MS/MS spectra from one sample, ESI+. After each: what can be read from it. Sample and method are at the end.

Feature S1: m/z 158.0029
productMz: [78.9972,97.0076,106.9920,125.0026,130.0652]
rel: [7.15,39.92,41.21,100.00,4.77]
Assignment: Unassigned. RT = 1.8 min

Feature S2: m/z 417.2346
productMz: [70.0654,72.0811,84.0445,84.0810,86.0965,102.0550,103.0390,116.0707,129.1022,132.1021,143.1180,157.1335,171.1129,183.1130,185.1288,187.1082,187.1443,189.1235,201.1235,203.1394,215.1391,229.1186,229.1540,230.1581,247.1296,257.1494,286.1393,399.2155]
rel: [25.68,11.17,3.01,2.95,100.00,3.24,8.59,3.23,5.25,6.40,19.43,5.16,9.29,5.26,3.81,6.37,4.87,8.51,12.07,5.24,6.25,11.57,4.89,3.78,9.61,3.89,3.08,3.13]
ion: ["C4H8N+","C4H10N+",null,null,"C5H12N+",null,"C4H7O3+",null,"C6H13N2O+","C6H14NO2+","C7H15N2O+","C8H17N2O+","C8H15N2O2+","C9H15N2O2+",null,"C8H15N2O3+","C9H19N2O2+","C8H17N2O3+","C9H17N2O3+","C9H19N2O3+","C10H19N2O3+","C10H17N2O4+","C11H21N2O3+",null,"C10H19N2O5+",null,null,null]
Assignment: C18H33N4O7+; most likely C18H32N4O7 as [M+H]+. No structure assigned. Class: Polypeptides. (p = 0.95). RT = 1.9 min

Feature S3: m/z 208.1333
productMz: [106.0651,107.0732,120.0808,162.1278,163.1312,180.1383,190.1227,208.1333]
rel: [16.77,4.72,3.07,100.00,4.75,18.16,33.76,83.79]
ion: ["C7H8N+",null,null,"C11H16N+",null,"C11H18NO+","C12H16NO+","C12H18NO2+ precursor"]
Assignment: The ion is C12H18NO2+. Class: Pyridines and derivatives. (p = 1.00). RT = 1.9 min

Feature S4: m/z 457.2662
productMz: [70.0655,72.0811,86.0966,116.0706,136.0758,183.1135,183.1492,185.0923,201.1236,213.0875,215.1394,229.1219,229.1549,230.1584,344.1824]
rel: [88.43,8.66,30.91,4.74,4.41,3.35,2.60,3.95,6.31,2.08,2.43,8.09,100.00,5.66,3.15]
ion: ["C4H8N+","C4H10N+","C5H12N+","C5H10NO2+","C8H10NO+",null,null,null,"C9H17N2O3+",null,null,"C15H17O2+","C11H21N2O3+",null,null]
Assignment: C21H37N4O7+; most likely C21H36N4O7 as [M+H]+. No structure assigned. Class: Polypeptides. (p = 0.98). RT = 2.0 min

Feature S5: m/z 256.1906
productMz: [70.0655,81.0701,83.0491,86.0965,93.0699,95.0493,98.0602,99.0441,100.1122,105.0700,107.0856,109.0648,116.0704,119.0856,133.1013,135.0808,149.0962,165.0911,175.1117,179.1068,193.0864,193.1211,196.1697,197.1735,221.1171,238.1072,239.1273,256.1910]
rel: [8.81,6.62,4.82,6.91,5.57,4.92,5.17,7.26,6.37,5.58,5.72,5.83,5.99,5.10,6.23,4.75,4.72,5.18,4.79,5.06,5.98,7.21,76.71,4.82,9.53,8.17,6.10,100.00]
ion: ["C4H8N+","C6H9+","C5H7O+","C5H12N+","C7H9+","C6H7O+","C5H8NO+","C5H7O2+","C6H14N+","C8H9+","C8H11+","C7H9O+","C5H10NO2+","C9H11+",null,"C9H11O+",null,null,"C12H15O+","C11H15O2+",null,null,"C12H22NO+",null,null,null,null,"C14H26NO3+ precursor"]
Assignment: The ion is C14H26NO3+. (p = 0.96). RT = 2.0 min

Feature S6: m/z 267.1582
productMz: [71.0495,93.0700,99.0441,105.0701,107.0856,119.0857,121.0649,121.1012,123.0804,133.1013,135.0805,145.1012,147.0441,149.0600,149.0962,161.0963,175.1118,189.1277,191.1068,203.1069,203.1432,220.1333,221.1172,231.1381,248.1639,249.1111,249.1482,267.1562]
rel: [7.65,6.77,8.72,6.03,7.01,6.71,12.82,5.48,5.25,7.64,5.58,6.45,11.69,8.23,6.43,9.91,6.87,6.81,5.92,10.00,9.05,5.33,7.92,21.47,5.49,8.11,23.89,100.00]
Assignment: Unassigned. RT = 2.2 min

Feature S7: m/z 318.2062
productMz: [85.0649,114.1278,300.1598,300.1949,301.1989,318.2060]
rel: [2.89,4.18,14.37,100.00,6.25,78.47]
ion: [null,"C7H16N+",null,"C19H26NO2+",null,"C19H28NO3+ precursor"]
Assignment: The ion is C19H28NO3+. (p = 1.00). RT = 2.3 min

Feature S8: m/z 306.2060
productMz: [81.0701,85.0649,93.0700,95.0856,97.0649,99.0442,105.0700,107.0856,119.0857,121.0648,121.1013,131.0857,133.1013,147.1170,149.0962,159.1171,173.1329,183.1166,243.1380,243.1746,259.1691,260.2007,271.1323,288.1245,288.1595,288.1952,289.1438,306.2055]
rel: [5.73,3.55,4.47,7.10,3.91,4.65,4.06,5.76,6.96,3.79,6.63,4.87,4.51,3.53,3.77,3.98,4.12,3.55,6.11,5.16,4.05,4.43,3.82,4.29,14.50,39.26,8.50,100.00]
ion: ["C6H9+","C5H9O+","C7H9+","C7H11+","C6H9O+","C5H7O2+","C8H9+","C8H11+","C9H11+","C8H9O+",null,"C10H11+",null,null,"C10H13O+",null,"C13H17+",null,"C16H19O2+","C17H23O+","C17H23O2+","C17H26NO+",null,null,null,"C18H26NO2+",null,"C18H28NO3+ precursor"]
Assignment: The ion is C18H28NO3+. (p = 0.98). RT = 2.4 min

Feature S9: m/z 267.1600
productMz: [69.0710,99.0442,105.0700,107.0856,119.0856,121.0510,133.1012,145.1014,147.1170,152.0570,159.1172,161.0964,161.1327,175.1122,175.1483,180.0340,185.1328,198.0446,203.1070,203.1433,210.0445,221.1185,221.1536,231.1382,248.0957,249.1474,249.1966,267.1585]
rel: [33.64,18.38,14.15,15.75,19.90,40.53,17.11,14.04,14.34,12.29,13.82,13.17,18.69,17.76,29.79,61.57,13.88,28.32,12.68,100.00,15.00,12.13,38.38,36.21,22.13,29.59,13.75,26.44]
ion: [null,"C5H7O2+","C8H9+","C8H11+","C9H11+",null,null,null,null,null,null,"C11H13O+","C12H17+","C12H15O+","C13H19+",null,"C14H17+",null,"C13H15O2+","C14H19O+",null,"C13H17O3+","C14H21O2+","C15H19O2+",null,"C15H21O3+",null,"C15H23O4+ precursor"]
Assignment: The ion is C15H23O4+. (p = 0.96). RT = 2.4 min

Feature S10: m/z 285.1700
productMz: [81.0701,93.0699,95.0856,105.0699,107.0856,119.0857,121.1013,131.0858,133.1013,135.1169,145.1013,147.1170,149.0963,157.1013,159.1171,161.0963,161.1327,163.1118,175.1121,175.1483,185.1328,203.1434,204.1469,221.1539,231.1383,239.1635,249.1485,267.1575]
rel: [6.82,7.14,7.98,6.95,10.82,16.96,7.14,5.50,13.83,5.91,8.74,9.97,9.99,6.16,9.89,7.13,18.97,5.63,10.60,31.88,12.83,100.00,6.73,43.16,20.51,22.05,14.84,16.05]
ion: ["C6H9+","C7H9+","C7H11+","C8H9+","C8H11+","C9H11+",null,"C10H11+",null,null,null,null,"C10H13O+","C12H13+",null,null,"C12H17+","C11H15O+","C12H15O+","C13H19+","C14H17+","C14H19O+",null,"C14H21O2+","C15H19O2+","C14H23O3+","C15H21O3+",null]
Assignment: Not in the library, but it fragments like Deoxyartemisinin (CC1CCC2C(C)C(=O)OC3OC4(C)CCC1C32O4) offset by +18.0106 = +H2O. That gives C15H25O5+. Treat the relationship as a lead only. RT = 2.4 min

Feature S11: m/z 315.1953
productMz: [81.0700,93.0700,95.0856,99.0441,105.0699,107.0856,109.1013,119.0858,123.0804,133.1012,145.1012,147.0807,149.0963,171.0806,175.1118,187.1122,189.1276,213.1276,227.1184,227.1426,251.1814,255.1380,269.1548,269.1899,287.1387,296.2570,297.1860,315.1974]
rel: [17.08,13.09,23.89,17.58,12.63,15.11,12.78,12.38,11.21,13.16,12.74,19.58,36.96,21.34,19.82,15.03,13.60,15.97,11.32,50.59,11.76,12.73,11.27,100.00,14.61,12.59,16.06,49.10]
ion: ["C6H9+","C7H9+","C7H11+","C5H7O2+","C8H9+","C8H11+","C8H13+","C9H11+","C8H11O+",null,null,"C10H11O+","C10H13O+","C12H11O+","C12H15O+","C13H15O+","C13H17O+","C15H17O+",null,"C16H19O+",null,"C17H19O2+","C18H21O2+","C19H25O+",null,null,"C20H25O2+","C20H27O3+ precursor"]
Assignment: The ion is C20H27O3+. (p = 1.00). RT = 2.5 min

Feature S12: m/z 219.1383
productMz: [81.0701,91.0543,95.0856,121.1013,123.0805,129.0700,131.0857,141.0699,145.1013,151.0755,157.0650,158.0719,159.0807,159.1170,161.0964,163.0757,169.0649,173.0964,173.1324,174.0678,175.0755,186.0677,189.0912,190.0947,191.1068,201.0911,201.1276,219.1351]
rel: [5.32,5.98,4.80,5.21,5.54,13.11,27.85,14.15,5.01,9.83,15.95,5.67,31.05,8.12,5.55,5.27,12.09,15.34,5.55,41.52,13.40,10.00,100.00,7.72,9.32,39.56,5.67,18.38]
ion: ["C6H9+","C7H7+","C7H11+",null,"C8H11O+","C10H9+","C10H11+","C11H9+",null,"C9H11O2+","C11H9O+",null,"C11H11O+",null,"C11H13O+","C10H11O2+",null,"C12H13O+","C13H17+",null,"C11H11O2+",null,"C12H13O2+",null,"C12H15O2+",null,"C14H17O+",null]
Assignment: The ion is C14H19O2+. (p = 1.00). RT = 2.5 min

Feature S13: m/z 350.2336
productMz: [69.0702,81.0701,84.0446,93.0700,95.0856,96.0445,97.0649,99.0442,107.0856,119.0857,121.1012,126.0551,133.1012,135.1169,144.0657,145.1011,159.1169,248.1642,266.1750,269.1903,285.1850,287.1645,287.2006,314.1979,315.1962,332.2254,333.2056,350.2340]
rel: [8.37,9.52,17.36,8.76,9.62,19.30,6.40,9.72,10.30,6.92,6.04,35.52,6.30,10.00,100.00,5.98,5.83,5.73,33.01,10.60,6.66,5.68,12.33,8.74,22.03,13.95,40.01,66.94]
ion: ["C5H9+","C6H9+",null,"C7H9+","C7H11+",null,"C6H9O+","C5H7O2+","C8H11+","C9H11+",null,null,null,null,null,null,null,"C15H22NO2+","C15H24NO3+","C19H25O+","C19H25O2+","C18H23O3+","C19H27O2+",null,"C20H27O3+",null,"C20H29O4+","C20H32NO4+ precursor"]
Assignment: Tentative composition C20H32NO4+. (p = 0.71). RT = 2.5 min

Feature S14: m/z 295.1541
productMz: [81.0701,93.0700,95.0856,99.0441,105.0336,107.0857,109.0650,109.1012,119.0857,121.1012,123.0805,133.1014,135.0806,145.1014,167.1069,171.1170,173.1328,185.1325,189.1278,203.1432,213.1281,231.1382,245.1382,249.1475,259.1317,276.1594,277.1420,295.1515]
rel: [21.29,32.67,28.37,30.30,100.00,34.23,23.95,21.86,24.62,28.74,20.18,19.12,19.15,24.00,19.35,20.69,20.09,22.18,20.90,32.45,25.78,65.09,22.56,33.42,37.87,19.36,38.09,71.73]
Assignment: Unknown. RT = 2.5 min

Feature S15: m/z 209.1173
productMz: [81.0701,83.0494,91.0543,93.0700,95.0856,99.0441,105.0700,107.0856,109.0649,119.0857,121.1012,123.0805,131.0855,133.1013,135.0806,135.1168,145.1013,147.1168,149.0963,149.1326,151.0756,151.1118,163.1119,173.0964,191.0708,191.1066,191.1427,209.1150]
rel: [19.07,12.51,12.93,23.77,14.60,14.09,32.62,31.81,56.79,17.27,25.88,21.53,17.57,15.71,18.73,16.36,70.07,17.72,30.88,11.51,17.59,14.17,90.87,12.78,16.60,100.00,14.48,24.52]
ion: ["C6H9+","C5H7O+","C7H7+","C7H9+","C7H11+",null,"C8H9+","C8H11+","C7H9O+","C9H11+",null,"C8H11O+","C10H11+",null,"C9H11O+",null,null,null,"C10H13O+",null,"C9H11O2+",null,"C11H15O+","C12H13O+",null,"C12H15O2+",null,"C12H17O3+ precursor"]
Assignment: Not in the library, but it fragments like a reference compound (CC(C(=O)O)=C1CCC2(C)CCC(=O)C(C)C2C1=O) offset by -56.0262 = -C3H4O. Formula C12H16O3, [M+H]+. The link is tentative. RT = 2.6 min

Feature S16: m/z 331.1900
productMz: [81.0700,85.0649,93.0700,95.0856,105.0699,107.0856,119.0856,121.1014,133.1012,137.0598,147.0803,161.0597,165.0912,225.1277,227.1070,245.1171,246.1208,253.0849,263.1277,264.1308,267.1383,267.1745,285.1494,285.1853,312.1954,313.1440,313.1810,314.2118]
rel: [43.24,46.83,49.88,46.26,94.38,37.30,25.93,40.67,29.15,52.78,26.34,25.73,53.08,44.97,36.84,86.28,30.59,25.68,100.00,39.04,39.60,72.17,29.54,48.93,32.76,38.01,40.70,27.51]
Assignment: No confident match or formula. RT = 2.6 min

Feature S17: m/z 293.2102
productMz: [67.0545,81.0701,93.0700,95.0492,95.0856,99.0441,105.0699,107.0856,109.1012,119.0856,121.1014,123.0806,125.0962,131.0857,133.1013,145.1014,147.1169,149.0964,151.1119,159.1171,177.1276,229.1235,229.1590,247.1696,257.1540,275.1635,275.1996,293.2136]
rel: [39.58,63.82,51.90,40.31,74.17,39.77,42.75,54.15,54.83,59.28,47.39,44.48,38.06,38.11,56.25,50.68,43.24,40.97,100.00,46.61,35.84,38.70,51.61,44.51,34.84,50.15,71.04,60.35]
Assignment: No confident match or formula. RT = 2.6 min

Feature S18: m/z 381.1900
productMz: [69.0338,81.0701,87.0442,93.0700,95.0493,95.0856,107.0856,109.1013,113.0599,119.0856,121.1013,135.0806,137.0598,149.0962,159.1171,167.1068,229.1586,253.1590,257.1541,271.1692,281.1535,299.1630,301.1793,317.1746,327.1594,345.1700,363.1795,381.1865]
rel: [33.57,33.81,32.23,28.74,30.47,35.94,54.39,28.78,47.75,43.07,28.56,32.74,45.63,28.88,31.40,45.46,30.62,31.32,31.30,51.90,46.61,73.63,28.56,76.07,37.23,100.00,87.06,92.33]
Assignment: No confident match or formula. RT = 2.6 min

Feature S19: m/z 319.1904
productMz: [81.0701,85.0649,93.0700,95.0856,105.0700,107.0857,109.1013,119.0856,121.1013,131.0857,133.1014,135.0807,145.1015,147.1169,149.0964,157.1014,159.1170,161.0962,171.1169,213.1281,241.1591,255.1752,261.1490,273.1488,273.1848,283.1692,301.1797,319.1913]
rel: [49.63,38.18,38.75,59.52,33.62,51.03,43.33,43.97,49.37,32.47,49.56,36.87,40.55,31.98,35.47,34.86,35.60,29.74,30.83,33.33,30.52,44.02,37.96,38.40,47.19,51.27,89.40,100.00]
ion: ["C6H9+",null,"C7H9+","C7H11+","C8H9+","C8H11+","C8H13+","C9H11+",null,"C10H11+",null,null,null,null,"C10H13O+","C12H13+",null,"C11H13O+","C13H15+","C15H17O+","C17H21O+","C18H23O+","C16H21O3+","C17H21O3+","C18H25O2+","C19H23O2+","C19H25O3+","C19H27O4+ precursor"]
Assignment: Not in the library, but it fragments like parthenolide (C=C1C(=O)OC2C1CCC(C)=CCCC1(C)OC21) offset by +70.0419 = +C4H6O. Formula C19H26O4, [M+H]+. The scaffold is a hypothesis. RT = 2.7 min

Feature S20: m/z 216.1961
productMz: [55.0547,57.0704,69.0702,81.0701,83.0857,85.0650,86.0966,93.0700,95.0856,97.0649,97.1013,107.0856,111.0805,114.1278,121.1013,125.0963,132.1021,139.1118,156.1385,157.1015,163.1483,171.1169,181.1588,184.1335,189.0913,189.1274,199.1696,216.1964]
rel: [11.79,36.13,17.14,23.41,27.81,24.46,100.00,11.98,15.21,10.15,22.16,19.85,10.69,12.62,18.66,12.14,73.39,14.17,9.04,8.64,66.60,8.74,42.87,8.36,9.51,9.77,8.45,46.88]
ion: ["C4H7+","C4H9+","C5H9+","C6H9+","C6H11+","C5H9O+","C5H12N+","C7H9+","C7H11+","C6H9O+","C7H13+","C8H11+","C7H11O+","C7H16N+",null,null,"C6H14NO2+","C9H15O+","C9H18NO+",null,"C12H19+",null,"C12H21O+",null,null,null,"C12H23O2+","C12H26NO2+ precursor"]
Assignment: The ion is C12H26NO2+. (p = 1.00). RT = 2.8 min

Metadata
Source given for the study: environmental samples
Acquired on: Q Exactive
Preparation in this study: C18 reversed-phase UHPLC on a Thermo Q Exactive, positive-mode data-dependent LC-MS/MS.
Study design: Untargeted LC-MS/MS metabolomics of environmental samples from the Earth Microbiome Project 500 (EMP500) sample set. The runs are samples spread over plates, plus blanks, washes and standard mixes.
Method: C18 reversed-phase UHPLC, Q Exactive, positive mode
Study: EMP 500 Metabolomics
